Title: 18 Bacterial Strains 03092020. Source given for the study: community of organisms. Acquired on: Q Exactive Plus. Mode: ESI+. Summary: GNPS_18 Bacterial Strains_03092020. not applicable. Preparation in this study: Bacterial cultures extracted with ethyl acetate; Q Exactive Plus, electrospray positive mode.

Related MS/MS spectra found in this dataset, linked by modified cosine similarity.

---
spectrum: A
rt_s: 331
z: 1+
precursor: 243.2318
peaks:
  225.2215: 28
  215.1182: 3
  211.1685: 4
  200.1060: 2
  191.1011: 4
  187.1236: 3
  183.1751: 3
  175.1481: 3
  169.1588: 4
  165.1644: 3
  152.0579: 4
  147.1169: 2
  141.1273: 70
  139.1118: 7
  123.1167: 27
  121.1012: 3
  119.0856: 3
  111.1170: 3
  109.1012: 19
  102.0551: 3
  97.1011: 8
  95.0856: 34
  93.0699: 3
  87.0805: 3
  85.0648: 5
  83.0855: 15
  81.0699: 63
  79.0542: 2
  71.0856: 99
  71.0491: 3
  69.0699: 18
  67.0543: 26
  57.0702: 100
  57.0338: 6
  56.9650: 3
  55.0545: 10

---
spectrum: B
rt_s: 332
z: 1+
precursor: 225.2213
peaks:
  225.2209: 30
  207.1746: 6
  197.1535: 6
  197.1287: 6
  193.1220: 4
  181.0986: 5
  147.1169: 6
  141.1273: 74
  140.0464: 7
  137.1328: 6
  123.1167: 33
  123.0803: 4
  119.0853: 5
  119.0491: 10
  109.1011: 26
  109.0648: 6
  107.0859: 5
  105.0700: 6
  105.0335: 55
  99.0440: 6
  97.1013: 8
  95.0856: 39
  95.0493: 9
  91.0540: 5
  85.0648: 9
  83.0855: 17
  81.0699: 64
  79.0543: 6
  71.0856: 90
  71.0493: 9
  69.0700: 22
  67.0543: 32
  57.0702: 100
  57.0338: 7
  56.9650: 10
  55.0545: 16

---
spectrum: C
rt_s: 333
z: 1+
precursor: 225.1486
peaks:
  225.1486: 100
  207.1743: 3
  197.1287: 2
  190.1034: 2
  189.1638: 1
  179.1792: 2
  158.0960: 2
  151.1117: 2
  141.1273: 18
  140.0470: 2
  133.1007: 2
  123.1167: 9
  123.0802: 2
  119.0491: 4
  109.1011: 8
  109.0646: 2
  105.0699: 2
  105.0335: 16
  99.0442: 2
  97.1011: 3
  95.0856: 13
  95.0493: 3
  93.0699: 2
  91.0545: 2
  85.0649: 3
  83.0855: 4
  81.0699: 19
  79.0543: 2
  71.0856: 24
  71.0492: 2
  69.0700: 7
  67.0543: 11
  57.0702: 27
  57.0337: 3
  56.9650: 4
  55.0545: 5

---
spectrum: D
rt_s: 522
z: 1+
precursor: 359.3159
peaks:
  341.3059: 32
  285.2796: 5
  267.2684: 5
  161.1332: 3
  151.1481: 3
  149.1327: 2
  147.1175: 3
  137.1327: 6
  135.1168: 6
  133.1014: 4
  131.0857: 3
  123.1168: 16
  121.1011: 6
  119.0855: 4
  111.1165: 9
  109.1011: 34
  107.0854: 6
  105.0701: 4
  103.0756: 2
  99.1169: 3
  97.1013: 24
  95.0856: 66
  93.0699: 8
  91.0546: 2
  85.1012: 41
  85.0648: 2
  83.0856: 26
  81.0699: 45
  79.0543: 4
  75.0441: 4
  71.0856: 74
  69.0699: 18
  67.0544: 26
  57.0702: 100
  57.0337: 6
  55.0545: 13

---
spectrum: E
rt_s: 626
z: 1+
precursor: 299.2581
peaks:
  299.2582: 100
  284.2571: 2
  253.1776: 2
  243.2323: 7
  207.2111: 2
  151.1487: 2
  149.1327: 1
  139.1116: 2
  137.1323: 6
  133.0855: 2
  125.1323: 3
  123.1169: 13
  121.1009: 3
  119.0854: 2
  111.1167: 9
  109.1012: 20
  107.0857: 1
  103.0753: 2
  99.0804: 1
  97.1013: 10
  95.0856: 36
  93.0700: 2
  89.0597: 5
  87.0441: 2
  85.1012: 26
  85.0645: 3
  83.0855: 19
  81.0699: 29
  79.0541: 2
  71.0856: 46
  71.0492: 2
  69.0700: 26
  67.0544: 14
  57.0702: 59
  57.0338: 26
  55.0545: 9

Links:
E to D: +60.0578, +C3H8O
A to D: +116.0841, +C6H12O2
C to D: +134.1673, +C8H22O
B to D: +134.0945, +C6H14O3

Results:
D: Peaks explained: 95.0856 C7H11+, 81.0699 C6H9+, 71.0856 C5H11+, 57.0702 C4H9+. C21H42O4, seen as [M+H]+: MG 18:0.
E: Peaks explained: 95.0856 C7H11+, 81.0699 C6H9+, 71.0856 C5H11+, 57.0702 C4H9+. The ion is C18H35O3+. Confidence 1.00.
A: Likely formula C15H30O2 ([M+H]+, ion C15H31O2+). Confidence 0.98.
C: The ion is C13H21O3+.
B: The ion is C15H29O+. Co-elutes with A, which gives this ion as a fragment: possibly formed in the source.
